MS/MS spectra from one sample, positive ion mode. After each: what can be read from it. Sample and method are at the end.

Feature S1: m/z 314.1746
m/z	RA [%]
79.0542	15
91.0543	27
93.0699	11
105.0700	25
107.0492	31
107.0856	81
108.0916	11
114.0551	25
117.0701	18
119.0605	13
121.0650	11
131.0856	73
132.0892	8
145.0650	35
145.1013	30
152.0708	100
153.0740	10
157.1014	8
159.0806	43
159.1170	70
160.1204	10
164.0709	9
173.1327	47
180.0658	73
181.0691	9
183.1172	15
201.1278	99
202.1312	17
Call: Ion formula C19H24NO3+; adduct and structure open. (p = 0.99). Retention time: 1274 s.

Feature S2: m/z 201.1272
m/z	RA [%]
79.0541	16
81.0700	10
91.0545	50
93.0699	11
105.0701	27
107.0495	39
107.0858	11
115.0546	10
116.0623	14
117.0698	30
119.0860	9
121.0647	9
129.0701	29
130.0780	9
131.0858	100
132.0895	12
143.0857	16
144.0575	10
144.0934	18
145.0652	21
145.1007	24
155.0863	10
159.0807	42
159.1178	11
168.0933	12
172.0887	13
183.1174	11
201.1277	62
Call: Assigned ions: 159.0807 C11H11O+, 131.0858 C10H11+, 129.0701 C10H9+, 117.0698 C9H9+, 107.0495 C7H7O+, 91.0545 C7H7+. Ion formula C14H17O+; adduct and structure open. (p = 0.99). Retention time: 1274 s.

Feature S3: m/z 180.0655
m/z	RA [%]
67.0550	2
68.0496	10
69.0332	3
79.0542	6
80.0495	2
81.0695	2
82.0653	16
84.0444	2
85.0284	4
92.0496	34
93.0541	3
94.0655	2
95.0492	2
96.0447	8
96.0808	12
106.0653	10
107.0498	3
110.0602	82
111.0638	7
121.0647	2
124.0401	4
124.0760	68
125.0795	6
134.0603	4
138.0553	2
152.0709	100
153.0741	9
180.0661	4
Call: Ion formula C9H10NO3+; adduct and structure open. (p = 1.00). Retention time: 1275 s.

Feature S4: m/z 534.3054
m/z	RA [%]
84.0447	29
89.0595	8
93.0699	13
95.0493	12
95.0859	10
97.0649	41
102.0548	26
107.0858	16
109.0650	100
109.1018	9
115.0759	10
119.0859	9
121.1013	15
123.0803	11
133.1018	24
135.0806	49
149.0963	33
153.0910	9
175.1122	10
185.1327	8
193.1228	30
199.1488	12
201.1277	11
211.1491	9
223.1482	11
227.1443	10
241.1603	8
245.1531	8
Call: Tentative composition C29H44NO8+. (p = 0.65). Retention time: 1279 s.

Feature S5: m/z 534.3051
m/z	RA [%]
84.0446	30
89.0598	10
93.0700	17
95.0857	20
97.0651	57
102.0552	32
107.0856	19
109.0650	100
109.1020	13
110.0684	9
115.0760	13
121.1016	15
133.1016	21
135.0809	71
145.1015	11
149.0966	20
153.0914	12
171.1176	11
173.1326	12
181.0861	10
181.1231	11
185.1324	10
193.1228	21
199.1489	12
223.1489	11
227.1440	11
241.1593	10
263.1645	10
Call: Peaks explained: 135.0809 C9H11O+, 109.0650 C7H9O+, 102.0552 C4H8NO2+, 97.0651 C6H9O+. Tentative composition C29H44NO8+. (p = 0.65). Retention time: 1280 s.

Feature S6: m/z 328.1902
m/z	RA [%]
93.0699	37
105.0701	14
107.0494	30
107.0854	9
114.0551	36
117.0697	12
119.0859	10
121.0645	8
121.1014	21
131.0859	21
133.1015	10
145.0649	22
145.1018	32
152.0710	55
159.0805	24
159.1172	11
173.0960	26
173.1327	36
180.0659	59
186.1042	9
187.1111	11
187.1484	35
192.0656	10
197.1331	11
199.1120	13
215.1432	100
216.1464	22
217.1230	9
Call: Main product ions: 215.1432 C15H19O+, 180.0659 C9H10NO3+, 173.1327 C13H17+, 152.0710 C8H10NO2+, 114.0551 C5H8NO2+, 93.0699 C7H9+. Ion formula C20H26NO3+; adduct and structure open. (p = 0.97). Retention time: 1302 s.

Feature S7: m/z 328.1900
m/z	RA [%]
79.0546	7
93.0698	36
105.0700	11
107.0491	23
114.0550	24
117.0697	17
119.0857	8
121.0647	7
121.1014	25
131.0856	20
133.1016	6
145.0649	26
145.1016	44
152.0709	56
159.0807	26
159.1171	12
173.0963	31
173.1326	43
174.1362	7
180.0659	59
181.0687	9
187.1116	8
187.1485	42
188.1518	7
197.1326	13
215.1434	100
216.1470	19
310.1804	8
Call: Peaks explained: 215.1434 C15H19O+, 180.0659 C9H10NO3+. Ion formula C20H26NO3+; adduct and structure open. (p = 0.97). Retention time: 1303 s.

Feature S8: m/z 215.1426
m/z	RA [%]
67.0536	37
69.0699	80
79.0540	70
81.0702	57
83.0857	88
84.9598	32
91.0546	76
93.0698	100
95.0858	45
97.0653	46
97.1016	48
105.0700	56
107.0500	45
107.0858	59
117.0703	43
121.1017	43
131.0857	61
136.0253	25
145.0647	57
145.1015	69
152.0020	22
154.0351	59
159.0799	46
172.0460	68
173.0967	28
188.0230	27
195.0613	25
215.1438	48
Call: Peaks explained: 93.0698 C7H9+, 91.0546 C7H7+, 83.0857 C6H11+, 69.0699 C5H9+. Ion formula C15H19O+; adduct and structure open. (p = 1.00). Retention time: 1304 s.

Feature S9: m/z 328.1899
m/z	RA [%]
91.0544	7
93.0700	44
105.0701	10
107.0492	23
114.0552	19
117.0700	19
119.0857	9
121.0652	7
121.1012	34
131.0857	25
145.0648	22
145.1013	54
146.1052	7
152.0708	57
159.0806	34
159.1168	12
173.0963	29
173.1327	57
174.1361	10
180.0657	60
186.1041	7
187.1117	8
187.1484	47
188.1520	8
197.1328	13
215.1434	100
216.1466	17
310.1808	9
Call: Ion formula C20H26NO3+; adduct and structure open. (p = 0.97). Retention time: 1305 s.

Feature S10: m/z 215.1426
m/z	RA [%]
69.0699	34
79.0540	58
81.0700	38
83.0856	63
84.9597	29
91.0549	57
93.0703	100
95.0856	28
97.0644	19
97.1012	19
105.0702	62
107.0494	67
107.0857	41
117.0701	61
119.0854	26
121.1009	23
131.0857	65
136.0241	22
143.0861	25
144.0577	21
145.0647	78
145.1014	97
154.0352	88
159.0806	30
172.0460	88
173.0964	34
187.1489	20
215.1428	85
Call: Ion formula C15H19O+; adduct and structure open. (p = 1.00). Retention time: 1305 s.

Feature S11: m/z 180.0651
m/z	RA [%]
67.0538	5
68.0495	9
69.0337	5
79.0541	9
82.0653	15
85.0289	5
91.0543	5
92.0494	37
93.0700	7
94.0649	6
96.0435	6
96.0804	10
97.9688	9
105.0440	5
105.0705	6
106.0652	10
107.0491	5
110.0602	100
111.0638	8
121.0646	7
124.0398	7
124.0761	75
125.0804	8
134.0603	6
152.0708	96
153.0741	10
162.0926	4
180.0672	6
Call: Fragment formulas: 152.0708 C8H10NO2+, 124.0761 C7H10NO+, 110.0602 C6H8NO+, 96.0804 C6H10N+, 92.0494 C6H6N+, 82.0653 C5H8N+. Ion formula C9H10NO3+; adduct and structure open. (p = 1.00) Co-elutes with S6, which gives this ion as a fragment: possibly formed in the source. Retention time: 1306 s.

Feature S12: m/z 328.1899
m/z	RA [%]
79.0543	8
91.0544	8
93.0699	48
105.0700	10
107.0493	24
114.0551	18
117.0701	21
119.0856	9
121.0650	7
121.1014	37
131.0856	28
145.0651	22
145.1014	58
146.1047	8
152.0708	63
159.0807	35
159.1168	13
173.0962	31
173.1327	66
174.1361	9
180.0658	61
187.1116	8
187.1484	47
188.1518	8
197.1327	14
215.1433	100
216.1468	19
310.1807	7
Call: Ion formula C20H26NO3+; adduct and structure open. (p = 0.97). Retention time: 1306 s.

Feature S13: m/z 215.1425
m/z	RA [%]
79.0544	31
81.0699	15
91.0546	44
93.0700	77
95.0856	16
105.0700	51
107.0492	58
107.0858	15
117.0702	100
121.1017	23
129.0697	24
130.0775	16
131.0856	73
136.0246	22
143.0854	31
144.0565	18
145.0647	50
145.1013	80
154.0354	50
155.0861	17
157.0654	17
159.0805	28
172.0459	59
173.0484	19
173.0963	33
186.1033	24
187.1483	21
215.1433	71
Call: Fragments: 145.1013 C11H13+, 117.0702 C9H9+. Ion formula C15H19O+; adduct and structure open. (p = 1.00). Retention time: 1307 s.

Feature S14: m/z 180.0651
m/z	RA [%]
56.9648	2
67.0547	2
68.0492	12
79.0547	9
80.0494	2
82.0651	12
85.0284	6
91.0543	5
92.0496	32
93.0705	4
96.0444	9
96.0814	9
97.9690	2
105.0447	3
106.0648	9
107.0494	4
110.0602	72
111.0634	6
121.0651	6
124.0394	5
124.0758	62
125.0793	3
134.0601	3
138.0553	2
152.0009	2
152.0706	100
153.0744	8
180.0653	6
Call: Assigned ions: 152.0706 C8H10NO2+, 124.0758 C7H10NO+, 110.0602 C6H8NO+. Ion formula C9H10NO3+; adduct and structure open. (p = 1.00). Retention time: 1307 s.

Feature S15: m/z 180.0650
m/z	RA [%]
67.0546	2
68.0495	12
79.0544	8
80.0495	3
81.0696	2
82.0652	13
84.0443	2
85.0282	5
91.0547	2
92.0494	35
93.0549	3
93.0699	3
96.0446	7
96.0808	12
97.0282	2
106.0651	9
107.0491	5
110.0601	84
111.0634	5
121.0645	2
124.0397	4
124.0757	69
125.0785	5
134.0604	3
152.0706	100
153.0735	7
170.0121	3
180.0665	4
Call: Ion formula C9H10NO3+; adduct and structure open. (p = 1.00). Retention time: 1309 s.

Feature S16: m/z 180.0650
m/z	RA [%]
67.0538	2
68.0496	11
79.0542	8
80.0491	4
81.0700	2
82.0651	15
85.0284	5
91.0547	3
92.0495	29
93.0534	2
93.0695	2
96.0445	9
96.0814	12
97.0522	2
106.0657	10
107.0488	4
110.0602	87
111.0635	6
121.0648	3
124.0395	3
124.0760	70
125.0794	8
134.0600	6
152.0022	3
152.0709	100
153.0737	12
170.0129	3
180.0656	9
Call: Assigned ions: 152.0709 C8H10NO2+, 110.0602 C6H8NO+. Ion formula C9H10NO3+; adduct and structure open. (p = 1.00) Co-elutes with S12, which gives this ion as a fragment: possibly formed in the source. Retention time: 1309 s.

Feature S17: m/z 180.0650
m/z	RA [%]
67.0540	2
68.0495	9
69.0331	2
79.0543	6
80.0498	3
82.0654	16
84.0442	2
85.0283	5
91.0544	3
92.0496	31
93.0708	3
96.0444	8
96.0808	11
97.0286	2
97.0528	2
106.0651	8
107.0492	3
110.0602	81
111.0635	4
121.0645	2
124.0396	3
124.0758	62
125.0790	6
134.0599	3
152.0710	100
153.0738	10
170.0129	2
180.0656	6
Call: Ion formula C9H10NO3+; adduct and structure open. (p = 1.00). Retention time: 1311 s.

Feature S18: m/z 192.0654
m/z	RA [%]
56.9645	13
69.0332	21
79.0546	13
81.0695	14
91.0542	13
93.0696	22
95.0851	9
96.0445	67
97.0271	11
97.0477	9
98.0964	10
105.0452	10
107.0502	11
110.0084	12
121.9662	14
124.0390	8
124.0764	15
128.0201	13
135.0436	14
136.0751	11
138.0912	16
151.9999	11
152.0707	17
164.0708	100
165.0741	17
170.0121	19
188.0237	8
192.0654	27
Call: Assigned ions: 164.0708 C9H10NO2+, 96.0445 C5H6NO+, 93.0696 C7H9+. Ion formula C10H10NO3+; adduct and structure open. (p = 0.95). Retention time: 1318 s.

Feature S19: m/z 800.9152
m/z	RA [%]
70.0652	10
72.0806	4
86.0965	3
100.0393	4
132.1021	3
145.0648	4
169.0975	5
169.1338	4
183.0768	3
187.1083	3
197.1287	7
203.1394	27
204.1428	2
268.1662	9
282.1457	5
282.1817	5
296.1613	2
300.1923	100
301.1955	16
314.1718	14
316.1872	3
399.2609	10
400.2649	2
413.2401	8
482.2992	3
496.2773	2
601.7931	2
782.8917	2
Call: Not annotated. Retention time: 1328 s.

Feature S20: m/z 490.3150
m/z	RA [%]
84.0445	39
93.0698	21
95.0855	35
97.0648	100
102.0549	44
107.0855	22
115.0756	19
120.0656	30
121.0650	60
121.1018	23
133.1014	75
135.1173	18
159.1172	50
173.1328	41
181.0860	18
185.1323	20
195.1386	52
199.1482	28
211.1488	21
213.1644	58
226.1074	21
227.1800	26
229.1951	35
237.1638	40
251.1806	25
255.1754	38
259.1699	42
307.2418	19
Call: Tentative composition C28H44NO6+. (p = 0.78). Retention time: 1331 s.

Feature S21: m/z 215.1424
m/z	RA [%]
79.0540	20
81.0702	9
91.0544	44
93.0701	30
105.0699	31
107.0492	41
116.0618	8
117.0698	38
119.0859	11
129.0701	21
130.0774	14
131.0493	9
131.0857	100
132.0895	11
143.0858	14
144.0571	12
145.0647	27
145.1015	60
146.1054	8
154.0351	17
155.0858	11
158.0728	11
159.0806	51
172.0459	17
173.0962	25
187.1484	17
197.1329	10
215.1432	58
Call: Ion formula C15H19O+; adduct and structure open. (p = 1.00). Retention time: 1339 s.

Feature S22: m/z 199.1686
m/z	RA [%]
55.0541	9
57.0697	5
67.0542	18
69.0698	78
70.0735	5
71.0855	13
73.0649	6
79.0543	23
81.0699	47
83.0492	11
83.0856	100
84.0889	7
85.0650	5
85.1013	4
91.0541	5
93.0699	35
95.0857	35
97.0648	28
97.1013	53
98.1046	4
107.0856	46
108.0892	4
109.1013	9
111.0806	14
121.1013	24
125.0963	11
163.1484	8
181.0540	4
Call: Ion formula C12H23O2+; adduct and structure open. (p = 1.00). Retention time: 1342 s.
Structure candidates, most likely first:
5-Dodecanolide, CCCCCCCC1CCCC(=O)O1 as [M+H]+ 0.30
3-hydroxylauric acid, CCCCCCCCCC(O)CC(=O)O as [M+H-H2O]+ 0.03
something else 0.67

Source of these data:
Organism or sample type: Streptomyces
Acquired on: maXis
Preparation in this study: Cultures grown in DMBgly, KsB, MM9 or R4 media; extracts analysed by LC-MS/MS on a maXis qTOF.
Sample: strain: DH12; medium: R4
Dataset: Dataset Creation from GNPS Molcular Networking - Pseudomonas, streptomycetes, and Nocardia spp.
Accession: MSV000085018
